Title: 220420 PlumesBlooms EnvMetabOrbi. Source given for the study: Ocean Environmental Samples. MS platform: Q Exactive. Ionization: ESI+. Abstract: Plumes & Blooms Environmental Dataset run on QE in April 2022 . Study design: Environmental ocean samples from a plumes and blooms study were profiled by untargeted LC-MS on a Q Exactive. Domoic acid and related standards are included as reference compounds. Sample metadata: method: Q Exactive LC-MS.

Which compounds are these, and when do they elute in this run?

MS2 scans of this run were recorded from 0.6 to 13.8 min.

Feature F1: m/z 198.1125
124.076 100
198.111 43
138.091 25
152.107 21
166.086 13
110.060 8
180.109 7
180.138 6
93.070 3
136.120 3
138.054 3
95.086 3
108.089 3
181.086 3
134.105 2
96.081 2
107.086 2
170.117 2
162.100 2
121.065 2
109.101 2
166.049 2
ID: Assigned ions: 166.086 C9H12NO2+, 152.107 C9H14NO+, 138.091 C8H12NO+, 124.076 C7H10NO+. Composition C10H16NO3+; not identified further. Eluted at 5.0 min.

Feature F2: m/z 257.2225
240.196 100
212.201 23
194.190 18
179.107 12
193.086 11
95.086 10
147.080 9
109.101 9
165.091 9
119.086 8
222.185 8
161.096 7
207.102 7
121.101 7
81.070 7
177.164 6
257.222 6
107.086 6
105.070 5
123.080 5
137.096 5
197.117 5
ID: Assigned ions: 240.196 C14H26NO2+, 212.201 C13H26NO+, 194.190 C13H24N+, 95.086 C7H11+. Ion C14H29N2O2+, likely [M+H]+ of C14H28N2O2; structure open. Eluted at 6.7 min.
Structure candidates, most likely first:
  tetradecanediamide, NC(=O)CCCCCCCCCCCCC(N)=O as [M+H]+ (0.44)
  13-cyanotridecanoic acid, N#CCCCCCCCCCCCCC(=O)O as [M+NH4]+ (0.07)
  none of these (0.49)

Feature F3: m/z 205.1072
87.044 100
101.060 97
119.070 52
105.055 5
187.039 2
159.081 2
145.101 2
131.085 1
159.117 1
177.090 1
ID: Ion C9H17O5+, likely [M+H]+ of C9H16O5; structure open. Eluted at 4.4 min.

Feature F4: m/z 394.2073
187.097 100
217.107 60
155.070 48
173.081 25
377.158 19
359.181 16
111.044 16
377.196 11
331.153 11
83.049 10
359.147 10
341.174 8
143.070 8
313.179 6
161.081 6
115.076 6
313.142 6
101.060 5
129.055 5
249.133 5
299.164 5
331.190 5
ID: Assigned ions: 217.107 C10H17O5+, 187.097 C9H15O4+. Ion C17H32NO9+, likely [M+NH4]+ of C17H28O9; structure open. Likely class: Carboxylic acids and derivatives. Eluted at 6.8 min.
Structure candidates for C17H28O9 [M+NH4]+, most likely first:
  COC(=O)CCCCC(=O)OCCOCCOC(=O)CCCCC(=O)O (in silico) (0.14)
  none of these (0.86)

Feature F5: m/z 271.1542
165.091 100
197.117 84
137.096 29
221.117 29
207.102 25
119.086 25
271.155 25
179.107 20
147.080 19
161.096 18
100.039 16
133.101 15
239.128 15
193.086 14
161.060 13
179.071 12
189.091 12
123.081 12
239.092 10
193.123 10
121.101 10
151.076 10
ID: Peaks explained: 197.117 C11H17O3+, 165.091 C10H13O2+. Composition C14H23O5+; not identified further. Eluted at 5.9 min.

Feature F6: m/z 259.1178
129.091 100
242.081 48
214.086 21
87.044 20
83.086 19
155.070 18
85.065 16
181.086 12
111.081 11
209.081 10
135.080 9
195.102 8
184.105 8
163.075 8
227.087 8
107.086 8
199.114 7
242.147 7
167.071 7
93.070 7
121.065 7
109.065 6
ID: Assigned ions: 129.091 C7H13O2+, 87.044 C4H7O2+, 83.086 C6H11+. Ion C12H19O6+, likely [M+H]+ of C12H18O6; structure open. Eluted at 4.9 min.
Structure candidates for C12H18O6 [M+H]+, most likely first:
  Trichocladinol H, COC(=O)C12C(C(C)=O)OC(CC(O)C1O)C2C (0.16)
  none of these (0.84)

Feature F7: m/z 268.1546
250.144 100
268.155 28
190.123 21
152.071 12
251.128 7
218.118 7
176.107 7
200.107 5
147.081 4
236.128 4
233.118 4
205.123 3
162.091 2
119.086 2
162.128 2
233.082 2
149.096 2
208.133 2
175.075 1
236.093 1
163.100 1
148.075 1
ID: Peaks explained: 251.128 C14H19O4+, 250.144 C14H20NO3+, 190.123 C12H16NO+, 152.071 C8H10NO2+. Composition C14H22NO4+; not identified further. Eluted at 6.0 min.

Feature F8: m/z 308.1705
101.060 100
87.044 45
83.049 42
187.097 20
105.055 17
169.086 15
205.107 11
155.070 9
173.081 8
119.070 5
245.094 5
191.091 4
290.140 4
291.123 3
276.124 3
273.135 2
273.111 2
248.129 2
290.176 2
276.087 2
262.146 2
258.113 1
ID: Assigned ions: 187.097 C9H15O4+, 101.060 C5H9O2+, 87.044 C4H7O2+, 83.049 C5H7O+. Ion C13H26NO7+, likely [M+NH4]+ of C13H22O7; structure open. Eluted at 5.7 min.
Structure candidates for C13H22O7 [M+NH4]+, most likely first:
  COC(=O)CC(C)OC(=O)CC(C)OC(=O)CC(C)O (0.13)
  3-[3-(4-hydroxybutanoyloxy)pentanoyloxy]butanoic acid, CCC(CC(=O)OC(C)CC(=O)O)OC(=O)CCCO (0.04)
  none of these (0.83)

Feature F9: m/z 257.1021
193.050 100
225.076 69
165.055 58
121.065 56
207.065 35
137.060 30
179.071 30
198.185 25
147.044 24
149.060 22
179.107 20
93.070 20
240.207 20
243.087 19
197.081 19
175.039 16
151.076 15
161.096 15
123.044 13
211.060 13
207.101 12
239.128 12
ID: Main product ions: 225.076 C11H13O5+, 207.065 C11H11O4+, 193.050 C10H9O4+, 165.055 C9H9O3+, 137.060 C8H9O2+, 121.065 C8H9O+. Ion C12H17O6+, likely [M+H]+ of C12H16O6; structure open. Eluted at 5.5 min.

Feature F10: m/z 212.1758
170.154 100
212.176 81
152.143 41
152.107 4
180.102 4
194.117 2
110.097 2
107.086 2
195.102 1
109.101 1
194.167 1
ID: Main product ions: 170.154 C10H20NO+, 152.143 C10H18N+. Ion C11H22N3O+, likely [M+H]+ of C11H21N3O; structure open. Eluted at 5.1 min.

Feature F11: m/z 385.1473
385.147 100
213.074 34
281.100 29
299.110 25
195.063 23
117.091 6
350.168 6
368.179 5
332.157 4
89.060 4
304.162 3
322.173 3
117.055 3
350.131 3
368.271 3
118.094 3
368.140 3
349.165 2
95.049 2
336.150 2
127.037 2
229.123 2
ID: Main product ions: 299.110 C12H20NaO7+, 281.100 C12H18NaO6+, 213.074 C8H14NaO5+, 195.063 C8H12NaO4+. Ion C16H26NaO9+, likely [M+Na]+ of C16H26O9; structure open. Eluted at 6.1 min.
Structure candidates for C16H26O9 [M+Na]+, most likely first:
  CC(O)CC(=O)OC(C)CC(=O)OC(C)CC(=O)OC(C)CC(=O)O (0.46)
  CCC(O)C(=O)OC(CC)C(=O)OC(CC)C(=O)OC(CC)C(=O)O (0.04)
  none of these (0.50)

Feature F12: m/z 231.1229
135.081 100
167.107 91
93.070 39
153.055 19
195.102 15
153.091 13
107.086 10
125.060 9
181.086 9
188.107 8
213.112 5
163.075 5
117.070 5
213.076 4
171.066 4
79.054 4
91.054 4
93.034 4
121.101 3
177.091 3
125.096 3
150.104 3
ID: Fragments: 167.107 C10H15O2+, 153.055 C8H9O3+, 135.081 C9H11O+, 93.070 C7H9+. Ion C11H19O5+, likely [M+H]+ of C11H18O5; structure open. Eluted at 4.8 min.

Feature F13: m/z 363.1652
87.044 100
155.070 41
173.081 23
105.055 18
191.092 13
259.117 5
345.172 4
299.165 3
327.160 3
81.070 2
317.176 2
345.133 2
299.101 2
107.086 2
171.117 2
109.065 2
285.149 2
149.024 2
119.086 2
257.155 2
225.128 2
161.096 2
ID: Peaks explained: 173.081 C8H13O4+, 155.070 C8H11O3+, 87.044 C4H7O2+. Ion C16H27O9+, likely [M+H]+ of C16H26O9; structure open. Eluted at 6.1 min.
Structure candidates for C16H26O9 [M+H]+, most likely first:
  CC(O)CC(=O)OC(C)CC(=O)OC(C)CC(=O)OC(C)CC(=O)O (0.50)
  none of these (0.50)

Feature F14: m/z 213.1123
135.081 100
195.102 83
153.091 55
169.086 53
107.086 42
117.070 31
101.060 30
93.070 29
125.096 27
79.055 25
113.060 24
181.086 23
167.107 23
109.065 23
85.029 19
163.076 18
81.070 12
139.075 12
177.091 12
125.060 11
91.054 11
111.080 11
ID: Main product ions: 195.102 C11H15O3+, 169.086 C9H13O3+, 153.091 C9H13O2+, 135.081 C9H11O+, 117.070 C9H9+, 107.086 C8H11+. Composition C11H17O4+; not identified further. Eluted at 5.6 min.

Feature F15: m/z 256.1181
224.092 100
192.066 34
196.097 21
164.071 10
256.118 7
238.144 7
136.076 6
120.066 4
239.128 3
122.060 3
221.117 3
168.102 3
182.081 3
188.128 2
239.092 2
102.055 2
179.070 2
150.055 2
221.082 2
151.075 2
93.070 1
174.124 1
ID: Fragments: 224.092 C11H14NO4+, 192.066 C10H10NO3+. Ion C12H18NO5+, likely [M+H]+ of C12H17NO5; structure open. Eluted at 4.6 min.
Structure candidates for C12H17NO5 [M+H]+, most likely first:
  COC(=O)CCC1(C)C=C(CC(=O)OC)NC1=O (0.08)
  COC(=O)C=C1CNC(=O)C1(C)CCC(=O)OC (0.06)
  COC(=O)CCC1C(=O)NC2(C)OC(=O)CC12C (0.04)
  none of these (0.82)

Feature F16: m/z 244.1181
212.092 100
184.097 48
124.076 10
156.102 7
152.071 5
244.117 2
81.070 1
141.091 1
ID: Fragments: 212.092 C10H14NO4+, 184.097 C9H14NO3+, 156.102 C8H14NO2+, 124.076 C7H10NO+. Ion C11H18NO5+, likely [M+H]+ of C11H17NO5; structure open. Eluted at 4.7 min.

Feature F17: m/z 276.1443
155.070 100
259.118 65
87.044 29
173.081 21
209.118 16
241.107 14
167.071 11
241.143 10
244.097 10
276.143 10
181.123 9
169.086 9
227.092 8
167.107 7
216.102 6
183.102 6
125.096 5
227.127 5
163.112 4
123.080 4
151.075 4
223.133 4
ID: Assigned ions: 259.118 C12H19O6+, 173.081 C8H13O4+, 155.070 C8H11O3+, 87.044 C4H7O2+. Composition C12H22NO6+; not identified further. Eluted at 6.8 min.

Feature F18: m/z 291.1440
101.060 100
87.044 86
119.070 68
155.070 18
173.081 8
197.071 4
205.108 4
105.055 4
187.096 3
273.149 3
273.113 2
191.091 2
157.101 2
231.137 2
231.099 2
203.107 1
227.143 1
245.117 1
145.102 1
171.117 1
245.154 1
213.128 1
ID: Main product ions: 155.070 C8H11O3+, 119.070 C5H11O3+, 101.060 C5H9O2+, 87.044 C4H7O2+. Ion C13H23O7+, likely [M+H]+ of C13H22O7; structure open. Eluted at 6.1 min.

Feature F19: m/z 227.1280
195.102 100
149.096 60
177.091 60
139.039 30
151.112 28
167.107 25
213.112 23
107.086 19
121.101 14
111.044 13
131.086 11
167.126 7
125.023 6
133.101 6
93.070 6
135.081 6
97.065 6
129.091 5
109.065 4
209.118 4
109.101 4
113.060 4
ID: Peaks explained: 195.102 C11H15O3+, 177.091 C11H13O2+, 149.096 C10H13O+, 139.039 C7H7O3+. Ion C12H19O4+, likely [M+H]+ of C12H18O4; structure open. Eluted at 7.0 min.

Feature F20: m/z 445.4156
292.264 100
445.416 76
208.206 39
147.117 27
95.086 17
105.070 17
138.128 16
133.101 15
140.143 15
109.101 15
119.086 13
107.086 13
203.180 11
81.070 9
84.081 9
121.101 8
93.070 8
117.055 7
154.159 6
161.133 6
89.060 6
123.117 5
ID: Fragment formulas: 292.264 C19H34NO+, 208.206 C14H26N+. Ion C29H53N2O+, likely [M+H]+ of C29H52N2O; structure open. Eluted at 6.2 min.

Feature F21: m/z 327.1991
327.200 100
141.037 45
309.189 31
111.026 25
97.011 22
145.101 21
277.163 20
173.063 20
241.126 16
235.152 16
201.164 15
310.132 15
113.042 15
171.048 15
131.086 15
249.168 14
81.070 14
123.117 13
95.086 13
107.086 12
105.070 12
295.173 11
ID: Fragment formulas: 309.189 C18H29O2S+, 141.037 C7H9OS+. Level 4: C18H31O3S+. Eluted at 5.0 min.

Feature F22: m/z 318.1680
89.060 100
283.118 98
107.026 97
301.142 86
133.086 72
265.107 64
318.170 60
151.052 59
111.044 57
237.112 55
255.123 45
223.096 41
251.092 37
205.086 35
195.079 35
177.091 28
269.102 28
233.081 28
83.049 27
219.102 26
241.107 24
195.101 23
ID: Fragments: 107.026 C4H8ClO+, 89.060 C4H9O2+. Composition C12H29ClNO6+; not identified further. Eluted at 4.4 min.
